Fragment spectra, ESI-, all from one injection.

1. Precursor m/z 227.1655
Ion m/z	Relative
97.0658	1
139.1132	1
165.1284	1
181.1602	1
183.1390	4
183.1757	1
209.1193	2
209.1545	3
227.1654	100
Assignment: Composition C13H23O3-; not identified further. Energy setting: 27.5.
Peak assignments: m/z 97.0658 C6H9O-; m/z 139.1132 C9H15O- (loss of C4H8O2); m/z 165.1284 C11H17O- (loss of C2H6O2); m/z 181.1602 C12H21O- (loss of CH2O2); m/z 183.1390 C11H19O2- (loss of C2H4O); m/z 183.1757 C12H23O- (loss of CO2); m/z 209.1545 C13H21O2- (loss of H2O); m/z 227.1654 C13H23O3- precursor

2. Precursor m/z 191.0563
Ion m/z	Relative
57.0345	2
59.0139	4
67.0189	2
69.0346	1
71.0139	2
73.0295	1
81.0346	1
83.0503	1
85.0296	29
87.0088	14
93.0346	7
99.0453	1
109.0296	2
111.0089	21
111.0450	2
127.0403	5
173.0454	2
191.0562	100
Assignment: Putatively Quinic acid (C7H12O6, [M-H]-): O=C(O)C1(O)CC(O)C(O)C(O)C1. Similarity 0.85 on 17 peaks. Energy setting: 27.5.
Peak assignments: m/z 57.0345 C3H5O-; m/z 59.0139 C2H3O2- acetate or sugar cross-ring ion; m/z 67.0189 C4H3O-; m/z 69.0346 C4H5O-; m/z 71.0139 C3H3O2-; m/z 73.0295 C3H5O2-; m/z 81.0346 C5H5O-; m/z 83.0503 C5H7O-; m/z 85.0296 C4H5O2-; m/z 87.0088 C3H3O3-; m/z 93.0346 C6H5O- (loss of CH6O5); m/z 99.0453 C5H7O2- (loss of C2H4O4); m/z 109.0296 C6H5O2- (loss of CH6O4); m/z 111.0450 C6H7O2- (loss of CH4O4); m/z 127.0403 C6H7O3- (loss of CH2O2 + H2O); m/z 173.0454 C7H9O5- (loss of H2O); m/z 191.0562 C7H11O6- precursor

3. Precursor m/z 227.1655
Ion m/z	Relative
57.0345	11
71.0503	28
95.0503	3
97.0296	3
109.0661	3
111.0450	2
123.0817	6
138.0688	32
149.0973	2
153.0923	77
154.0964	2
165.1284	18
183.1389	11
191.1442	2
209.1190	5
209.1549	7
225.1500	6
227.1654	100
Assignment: Composition C13H23O3-; not identified further. Energy setting: 27.5.
Peak assignments: m/z 57.0345 C3H5O-; m/z 71.0503 C4H7O-; m/z 123.0817 C8H11O-; m/z 138.0688 C8H10O2-•; m/z 153.0923 C9H13O2- (loss of C4H10O); m/z 165.1284 C11H17O- (loss of C2H6O2); m/z 183.1389 C11H19O2- (loss of C2H4O); m/z 209.1549 C13H21O2- (loss of H2O); m/z 227.1654 C13H23O3- precursor

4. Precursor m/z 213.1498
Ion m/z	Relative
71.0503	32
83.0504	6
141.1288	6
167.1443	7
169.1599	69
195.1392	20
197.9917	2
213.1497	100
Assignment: Composition C12H21O3-; not identified further. Energy setting: 27.5.
Peak assignments: m/z 71.0503 C4H7O-; m/z 83.0504 C5H7O-; m/z 141.1288 C9H17O- (loss of C3H4O2); m/z 167.1443 C11H19O- (loss of CH2O2); m/z 169.1599 C11H21O- (loss of CO2); m/z 195.1392 C12H19O2- (loss of H2O); m/z 213.1497 C12H21O3- precursor

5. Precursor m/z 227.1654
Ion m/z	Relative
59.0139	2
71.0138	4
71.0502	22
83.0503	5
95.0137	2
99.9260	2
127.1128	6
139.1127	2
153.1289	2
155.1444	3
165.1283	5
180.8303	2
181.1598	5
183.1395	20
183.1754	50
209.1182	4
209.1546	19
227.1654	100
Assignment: Composition C13H23O3-; not identified further. Likely class: Fatty Acyls. Energy setting: 27.5.
Peak assignments: m/z 59.0139 C2H3O2-; m/z 71.0138 C3H3O2-; m/z 71.0502 C4H7O-; m/z 83.0503 C5H7O-; m/z 127.1128 C8H15O-; m/z 139.1127 C9H15O- (loss of C4H8O2); m/z 155.1444 C10H19O- (loss of C3H4O2); m/z 165.1283 C11H17O- (loss of C2H6O2); m/z 181.1598 C12H21O- (loss of CH2O2); m/z 183.1395 C11H19O2- (loss of C2H4O); m/z 183.1754 C12H23O- (loss of CO2); m/z 209.1546 C13H21O2- (loss of H2O); m/z 227.1654 C13H23O3- precursor

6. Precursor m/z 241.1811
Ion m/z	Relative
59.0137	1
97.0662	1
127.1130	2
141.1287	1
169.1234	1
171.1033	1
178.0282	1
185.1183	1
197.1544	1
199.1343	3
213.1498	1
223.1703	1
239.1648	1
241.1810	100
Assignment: Composition C14H25O3-; not identified further. Energy setting: 27.5.
Peak assignments: m/z 59.0137 C2H3O2-; m/z 97.0662 C6H9O-; m/z 127.1130 C8H15O-; m/z 141.1287 C9H17O-; m/z 169.1234 C10H17O2- (loss of C4H8O); m/z 171.1033 C9H15O3- (loss of C5H10); m/z 185.1183 C10H17O3- (loss of C4H8); m/z 197.1544 C12H21O2- (loss of C2H4O); m/z 199.1343 C11H19O3- (loss of C3H6); m/z 213.1498 C12H21O3- (loss of C2H4); m/z 223.1703 C14H23O2- (loss of H2O); m/z 241.1810 C14H25O3- precursor

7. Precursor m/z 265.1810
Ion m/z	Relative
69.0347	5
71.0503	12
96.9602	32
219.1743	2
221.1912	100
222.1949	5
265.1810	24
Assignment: Composition C16H25O3-; not identified further. Likely class: Pyrans. Energy setting: 27.5.
Peak assignments: m/z 69.0347 C4H5O-; m/z 71.0503 C4H7O-; m/z 221.1912 C15H25O- (loss of CO2); m/z 265.1810 C16H25O3- precursor

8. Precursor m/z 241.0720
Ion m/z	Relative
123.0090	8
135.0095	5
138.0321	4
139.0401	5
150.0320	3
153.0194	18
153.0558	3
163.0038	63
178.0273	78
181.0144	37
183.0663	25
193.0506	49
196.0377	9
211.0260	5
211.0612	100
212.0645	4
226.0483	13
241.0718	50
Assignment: Likely formula C11H14O6 ([M-H]-, ion C11H13O6-). Energy setting: 27.5.
Structure candidates for C11H14O6 [M-H]-, most likely first: 2,3-dihydroxy-1-(4-hydroxy-3,5-dimethoxyphenyl)propan-1-one, COc1cc(C(=O)C(O)CO)cc(OC)c1O, p=41%; something else, p=59%
Peak assignments: m/z 139.0401 C7H7O3-; m/z 153.0194 C7H5O4- (loss of C4H8O2); m/z 178.0273 C9H6O4-•; m/z 181.0144 C8H5O5- (loss of C3H8O); m/z 183.0663 C9H11O4- (loss of C2H2O2); m/z 193.0506 C10H9O4- (loss of CH4O2); m/z 211.0260 C9H7O6- (loss of C2H6); m/z 211.0612 C10H11O5- (loss of CH2O); m/z 226.0483 C10H10O6-•; m/z 241.0718 C11H13O6- precursor

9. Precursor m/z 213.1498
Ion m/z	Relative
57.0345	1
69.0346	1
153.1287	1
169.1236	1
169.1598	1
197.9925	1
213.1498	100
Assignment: Composition C12H21O3-; not identified further. Energy setting: 27.5.
Peak assignments: m/z 57.0345 C3H5O-; m/z 69.0346 C4H5O-; m/z 153.1287 C10H17O- (loss of C2H4O2); m/z 169.1236 C10H17O2- (loss of C2H4O); m/z 169.1598 C11H21O- (loss of CO2); m/z 213.1498 C12H21O3- precursor

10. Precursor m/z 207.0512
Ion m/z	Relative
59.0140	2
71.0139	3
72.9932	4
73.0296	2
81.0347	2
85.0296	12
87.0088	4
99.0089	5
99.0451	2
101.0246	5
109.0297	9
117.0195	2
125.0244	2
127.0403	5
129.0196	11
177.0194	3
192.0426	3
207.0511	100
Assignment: Composition C7H11O7-; not identified further. Energy setting: 27.5.
Peak assignments: m/z 59.0140 C2H3O2-; m/z 71.0139 C3H3O2-; m/z 72.9932 C2HO3-; m/z 73.0296 C3H5O2-; m/z 81.0347 C5H5O-; m/z 85.0296 C4H5O2-; m/z 87.0088 C3H3O3-; m/z 99.0089 C4H3O3-; m/z 99.0451 C5H7O2-; m/z 101.0246 C4H5O3-; m/z 109.0297 C6H5O2- (loss of CH6O5); m/z 117.0195 C4H5O4- (loss of C3H6O3); m/z 125.0244 C6H5O3- (loss of CH6O4); m/z 127.0403 C6H7O3- (loss of CH4O4); m/z 129.0196 C5H5O4- (loss of C2H6O3); m/z 207.0511 C7H11O7- precursor

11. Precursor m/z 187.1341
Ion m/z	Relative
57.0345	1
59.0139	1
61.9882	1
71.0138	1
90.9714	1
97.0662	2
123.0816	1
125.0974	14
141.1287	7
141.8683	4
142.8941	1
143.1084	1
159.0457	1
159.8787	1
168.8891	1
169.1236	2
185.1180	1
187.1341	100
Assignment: Composition C10H19O3-; not identified further. Energy setting: 27.5.
Peak assignments: m/z 57.0345 C3H5O-; m/z 59.0139 C2H3O2-; m/z 71.0138 C3H3O2-; m/z 97.0662 C6H9O- (loss of C4H10O2); m/z 123.0816 C8H11O- (loss of C2H8O2); m/z 125.0974 C8H13O- (loss of C2H6O2); m/z 141.1287 C9H17O- (loss of CH2O2); m/z 143.1084 C8H15O2- (loss of C2H4O); m/z 169.1236 C10H17O2- (loss of H2O); m/z 187.1341 C10H19O3- precursor

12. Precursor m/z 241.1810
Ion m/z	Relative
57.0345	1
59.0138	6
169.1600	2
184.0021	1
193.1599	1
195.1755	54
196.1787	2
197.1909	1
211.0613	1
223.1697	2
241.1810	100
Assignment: Composition C14H25O3-; not identified further. Energy setting: 27.5.
Peak assignments: m/z 59.0138 C2H3O2-; m/z 195.1755 C13H23O- (loss of CH2O2); m/z 241.1810 C14H25O3- precursor

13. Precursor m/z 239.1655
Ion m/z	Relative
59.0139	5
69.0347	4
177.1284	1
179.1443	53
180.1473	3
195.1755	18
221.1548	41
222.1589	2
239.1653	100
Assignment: Composition C14H23O3-; not identified further. Energy setting: 27.5.
Peak assignments: m/z 59.0139 C2H3O2-; m/z 69.0347 C4H5O-; m/z 179.1443 C12H19O- (loss of C2H4O2); m/z 195.1755 C13H23O- (loss of CO2); m/z 221.1548 C14H21O2- (loss of H2O); m/z 239.1653 C14H23O3- precursor

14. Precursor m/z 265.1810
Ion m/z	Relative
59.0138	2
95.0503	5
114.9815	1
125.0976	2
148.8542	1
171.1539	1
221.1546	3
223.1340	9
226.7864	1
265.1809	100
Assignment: Composition C16H25O3-; not identified further. Energy setting: 27.5.
Peak assignments: m/z 59.0138 C2H3O2-; m/z 95.0503 C6H7O-; m/z 125.0976 C8H13O-; m/z 221.1546 C14H21O2- (loss of C2H4O); m/z 223.1340 C13H19O3- (loss of C3H6); m/z 265.1809 C16H25O3- precursor

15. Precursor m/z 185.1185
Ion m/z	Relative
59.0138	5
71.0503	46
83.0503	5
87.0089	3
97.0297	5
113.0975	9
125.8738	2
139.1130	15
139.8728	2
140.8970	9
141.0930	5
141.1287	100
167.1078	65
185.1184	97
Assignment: Composition C10H17O3-; not identified further. Energy setting: 27.5.
Peak assignments: m/z 59.0138 C2H3O2-; m/z 71.0503 C4H7O-; m/z 83.0503 C5H7O-; m/z 97.0297 C5H5O2- (loss of C5H12O); m/z 113.0975 C7H13O- (loss of C3H4O2); m/z 139.1130 C9H15O- (loss of CH2O2); m/z 141.0930 C8H13O2- (loss of C2H4O); m/z 141.1287 C9H17O- (loss of CO2); m/z 167.1078 C10H15O2- (loss of H2O); m/z 185.1184 C10H17O3- precursor

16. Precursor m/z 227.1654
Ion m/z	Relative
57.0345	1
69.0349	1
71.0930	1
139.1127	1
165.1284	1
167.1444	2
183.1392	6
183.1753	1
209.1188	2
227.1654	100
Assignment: Composition C13H23O3-; not identified further. Energy setting: 27.5.
Peak assignments: m/z 57.0345 C3H5O-; m/z 69.0349 C4H5O-; m/z 139.1127 C9H15O- (loss of C4H8O2); m/z 165.1284 C11H17O- (loss of C2H6O2); m/z 167.1444 C11H19O- (loss of C2H4O2); m/z 183.1392 C11H19O2- (loss of C2H4O); m/z 183.1753 C12H23O- (loss of CO2); m/z 227.1654 C13H23O3- precursor

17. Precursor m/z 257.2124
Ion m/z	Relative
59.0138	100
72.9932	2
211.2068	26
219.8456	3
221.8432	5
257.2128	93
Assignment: Composition C15H29O3-; not identified further. Energy setting: 27.5.
Peak assignments: m/z 59.0138 C2H3O2-; m/z 211.2068 C14H27O- (loss of CH2O2); m/z 257.2128 C15H29O3- precursor

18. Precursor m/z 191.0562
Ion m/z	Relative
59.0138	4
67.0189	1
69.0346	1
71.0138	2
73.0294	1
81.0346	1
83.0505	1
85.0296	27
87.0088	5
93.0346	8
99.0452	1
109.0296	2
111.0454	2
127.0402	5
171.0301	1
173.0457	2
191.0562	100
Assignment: Quinic acid, C7H12O6, [M-H]-, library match (level 2). SMILES O=C(O)C1(O)CC(O)C(O)C(O)C1. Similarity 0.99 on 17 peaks. Energy setting: 27.5.
Peak assignments: m/z 59.0138 C2H3O2- acetate or sugar cross-ring ion; m/z 67.0189 C4H3O-; m/z 69.0346 C4H5O-; m/z 71.0138 C3H3O2-; m/z 73.0294 C3H5O2-; m/z 81.0346 C5H5O-; m/z 83.0505 C5H7O-; m/z 85.0296 C4H5O2-; m/z 87.0088 C3H3O3-; m/z 93.0346 C6H5O- (loss of CH6O5); m/z 99.0452 C5H7O2- (loss of C2H4O4); m/z 109.0296 C6H5O2- (loss of CH6O4); m/z 111.0454 C6H7O2- (loss of CH4O4); m/z 127.0402 C6H7O3- (loss of CH2O2 + H2O); m/z 173.0457 C7H9O5- (loss of H2O); m/z 191.0562 C7H11O6- precursor

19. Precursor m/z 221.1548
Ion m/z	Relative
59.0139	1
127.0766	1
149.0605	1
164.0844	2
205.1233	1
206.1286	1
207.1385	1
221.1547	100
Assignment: Composition C14H21O2-; not identified further. Likely class: Benzene and substituted derivatives. Energy setting: 27.5.
Peak assignments: m/z 59.0139 C2H3O2-; m/z 127.0766 C7H11O2- (loss of C7H10); m/z 149.0605 C9H9O2- (loss of C5H12); m/z 164.0844 C10H12O2-•; m/z 205.1233 C13H17O2- (loss of CH4); m/z 221.1547 C14H21O2- precursor

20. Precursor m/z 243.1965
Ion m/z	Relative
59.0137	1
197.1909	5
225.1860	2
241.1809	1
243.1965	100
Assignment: Composition C14H27O3-; not identified further. Likely class: Fatty Acyls. Energy setting: 27.5.
Peak assignments: m/z 59.0137 C2H3O2-; m/z 197.1909 C13H25O- (loss of CH2O2); m/z 225.1860 C14H25O2- (loss of H2O); m/z 243.1965 C14H27O3- precursor

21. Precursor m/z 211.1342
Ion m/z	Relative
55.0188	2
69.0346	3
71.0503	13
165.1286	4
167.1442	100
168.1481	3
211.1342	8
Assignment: Likely formula C12H20O3 ([M-H]-, ion C12H19O3-). Energy setting: 27.5.
Peak assignments: m/z 71.0503 C4H7O-; m/z 167.1442 C11H19O- (loss of CO2); m/z 211.1342 C12H19O3- precursor

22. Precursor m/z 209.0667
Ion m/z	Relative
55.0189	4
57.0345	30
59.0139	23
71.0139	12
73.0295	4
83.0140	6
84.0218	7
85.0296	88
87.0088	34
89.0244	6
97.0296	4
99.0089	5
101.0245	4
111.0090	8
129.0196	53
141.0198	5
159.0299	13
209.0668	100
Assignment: Likely formula C7H14O7 ([M-H]-, ion C7H13O7-). Energy setting: 27.5.
Structure candidates for C7H14O7 [M-H]-, most likely first: 2,4,5,6-tetrahydroxy-3-methoxyhexanoic acid, COC(C(O)C(=O)O)C(O)C(O)CO (in silico), p=12%; COC(CO)C(O)C(O)C(O)C(=O)O (in silico), p=3%; something else, p=85%
Peak assignments: m/z 55.0189 C3H3O-; m/z 57.0345 C3H5O-; m/z 59.0139 C2H3O2-; m/z 71.0139 C3H3O2-; m/z 73.0295 C3H5O2-; m/z 83.0140 C4H3O2-; m/z 85.0296 C4H5O2-; m/z 87.0088 C3H3O3-; m/z 89.0244 C3H5O3-; m/z 97.0296 C5H5O2-; m/z 99.0089 C4H3O3-; m/z 101.0245 C4H5O3-; m/z 111.0090 C5H3O3- (loss of C2H10O4); m/z 129.0196 C5H5O4- (loss of C2H8O3); m/z 141.0198 C6H5O4- (loss of CH8O3); m/z 159.0299 C6H7O5- (loss of CH6O2); m/z 209.0668 C7H13O7- precursor

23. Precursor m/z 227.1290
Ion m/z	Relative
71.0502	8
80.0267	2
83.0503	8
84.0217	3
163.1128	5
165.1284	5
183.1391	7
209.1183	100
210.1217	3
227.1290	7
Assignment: Composition C12H19O4-; not identified further. Energy setting: 27.5.
Peak assignments: m/z 71.0502 C4H7O-; m/z 83.0503 C5H7O-; m/z 163.1128 C11H15O- (loss of CH2O2 + H2O); m/z 165.1284 C11H17O- (loss of CH2O3); m/z 183.1391 C11H19O2- (loss of CO2); m/z 209.1183 C12H17O3- (loss of H2O); m/z 227.1290 C12H19O4- precursor

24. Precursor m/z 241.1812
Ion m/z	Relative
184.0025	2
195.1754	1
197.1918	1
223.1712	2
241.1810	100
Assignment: Composition C14H25O3-; not identified further. Energy setting: 27.5.
Peak assignments: m/z 195.1754 C13H23O- (loss of CH2O2); m/z 197.1918 C13H25O- (loss of CO2); m/z 223.1712 C14H23O2- (loss of H2O); m/z 241.1810 C14H25O3- precursor

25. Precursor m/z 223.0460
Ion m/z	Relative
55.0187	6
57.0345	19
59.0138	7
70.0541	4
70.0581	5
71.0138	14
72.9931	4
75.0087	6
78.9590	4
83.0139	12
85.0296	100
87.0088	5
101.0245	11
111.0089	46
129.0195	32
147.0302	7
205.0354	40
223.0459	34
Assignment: Likely formula C7H12O8 ([M-H]-, ion C7H11O8-). Likely class: Organooxygen compounds. Energy setting: 27.5.
Structure candidates for C7H12O8 [M-H]-, most likely first: 2,3,5-trihydroxy-4-methoxyhexanedioic acid, COC(C(O)C(=O)O)C(O)C(O)C(=O)O, p=40%; 2,3,5,6-tetrahydroxyheptanedioic acid, O=C(O)C(O)C(O)CC(O)C(O)C(=O)O, p=5%; 2,3,4,5-tetrahydroxy-3-methylhexanedioic acid, CC(O)(C(O)C(=O)O)C(O)C(O)C(=O)O, p=4%; 2,3,4,5-tetrahydroxy-2-methylhexanedioic acid, CC(O)(C(=O)O)C(O)C(O)C(O)C(=O)O, p=3%; something else, p=48%
Peak assignments: m/z 55.0187 C3H3O-; m/z 57.0345 C3H5O-; m/z 59.0138 C2H3O2-; m/z 71.0138 C3H3O2-; m/z 72.9931 C2HO3-; m/z 75.0087 C2H3O3-; m/z 83.0139 C4H3O2-; m/z 85.0296 C4H5O2-; m/z 87.0088 C3H3O3-; m/z 101.0245 C4H5O3-; m/z 111.0089 C5H3O3-; m/z 129.0195 C5H5O4- (loss of C2H6O4); m/z 147.0302 C5H7O5- (loss of C2H4O3); m/z 205.0354 C7H9O7- (loss of H2O); m/z 223.0459 C7H11O8- precursor

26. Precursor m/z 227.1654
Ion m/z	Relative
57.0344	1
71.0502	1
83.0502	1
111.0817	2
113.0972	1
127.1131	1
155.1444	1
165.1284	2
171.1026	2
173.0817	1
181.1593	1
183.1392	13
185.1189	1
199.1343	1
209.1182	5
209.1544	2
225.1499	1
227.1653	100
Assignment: Composition C13H23O3-; not identified further. Energy setting: 27.5.
Peak assignments: m/z 57.0344 C3H5O-; m/z 71.0502 C4H7O-; m/z 83.0502 C5H7O-; m/z 111.0817 C7H11O-; m/z 113.0972 C7H13O-; m/z 127.1131 C8H15O-; m/z 155.1444 C10H19O- (loss of C3H4O2); m/z 165.1284 C11H17O- (loss of C2H6O2); m/z 171.1026 C9H15O3- (loss of C4H8); m/z 181.1593 C12H21O- (loss of CH2O2); m/z 183.1392 C11H19O2- (loss of C2H4O); m/z 185.1189 C10H17O3- (loss of C3H6); m/z 199.1343 C11H19O3- (loss of C2H4); m/z 209.1544 C13H21O2- (loss of H2O); m/z 227.1653 C13H23O3- precursor

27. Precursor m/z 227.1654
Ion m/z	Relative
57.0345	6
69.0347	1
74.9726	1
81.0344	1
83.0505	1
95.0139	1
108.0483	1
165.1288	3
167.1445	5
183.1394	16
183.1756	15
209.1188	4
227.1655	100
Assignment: Composition C13H23O3-; not identified further. Energy setting: 27.5.
Peak assignments: m/z 57.0345 C3H5O-; m/z 69.0347 C4H5O-; m/z 81.0344 C5H5O-; m/z 83.0505 C5H7O-; m/z 95.0139 C5H3O2-; m/z 165.1288 C11H17O- (loss of C2H6O2); m/z 167.1445 C11H19O- (loss of C2H4O2); m/z 183.1394 C11H19O2- (loss of C2H4O); m/z 183.1756 C12H23O- (loss of CO2); m/z 227.1655 C13H23O3- precursor

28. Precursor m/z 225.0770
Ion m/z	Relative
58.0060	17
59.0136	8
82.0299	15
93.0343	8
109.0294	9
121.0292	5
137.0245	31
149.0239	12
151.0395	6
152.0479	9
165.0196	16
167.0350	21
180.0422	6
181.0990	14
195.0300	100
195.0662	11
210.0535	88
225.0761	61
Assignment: Composition C11H13O5-; not identified further. Likely class: Phenols. Energy setting: 27.5.
Peak assignments: m/z 59.0136 C2H3O2-; m/z 93.0343 C6H5O-; m/z 109.0294 C6H5O2-; m/z 121.0292 C7H5O2-; m/z 137.0245 C7H5O3- (loss of C4H8O2); m/z 149.0239 C8H5O3- (loss of C3H8O2); m/z 151.0395 C8H7O3- (loss of C3H6O2); m/z 165.0196 C8H5O4- (loss of C3H8O); m/z 167.0350 C8H7O4- (loss of C3H6O); m/z 195.0300 C9H7O5- (loss of C2H6); m/z 195.0662 C10H11O4- (loss of CH2O); m/z 210.0535 C10H10O5-•; m/z 225.0761 C11H13O5- precursor

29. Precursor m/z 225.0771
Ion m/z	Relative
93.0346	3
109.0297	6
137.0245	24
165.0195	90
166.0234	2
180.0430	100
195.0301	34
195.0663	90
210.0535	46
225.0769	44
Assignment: Composition C11H13O5-; not identified further. Likely class: Organooxygen compounds. Energy setting: 27.5.
Peak assignments: m/z 109.0297 C6H5O2-; m/z 137.0245 C7H5O3- (loss of C4H8O2); m/z 165.0195 C8H5O4- (loss of C3H8O); m/z 180.0430 C9H8O4-•; m/z 195.0301 C9H7O5- (loss of C2H6); m/z 195.0663 C10H11O4- (loss of CH2O); m/z 210.0535 C10H10O5-•; m/z 225.0769 C11H13O5- precursor

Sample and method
Study organism: Ilex latifolia
Mass spectrometer: Q Exactive
Data set: Reference metabolome of Ilex latifolia, several tissues, redundant spectra removed
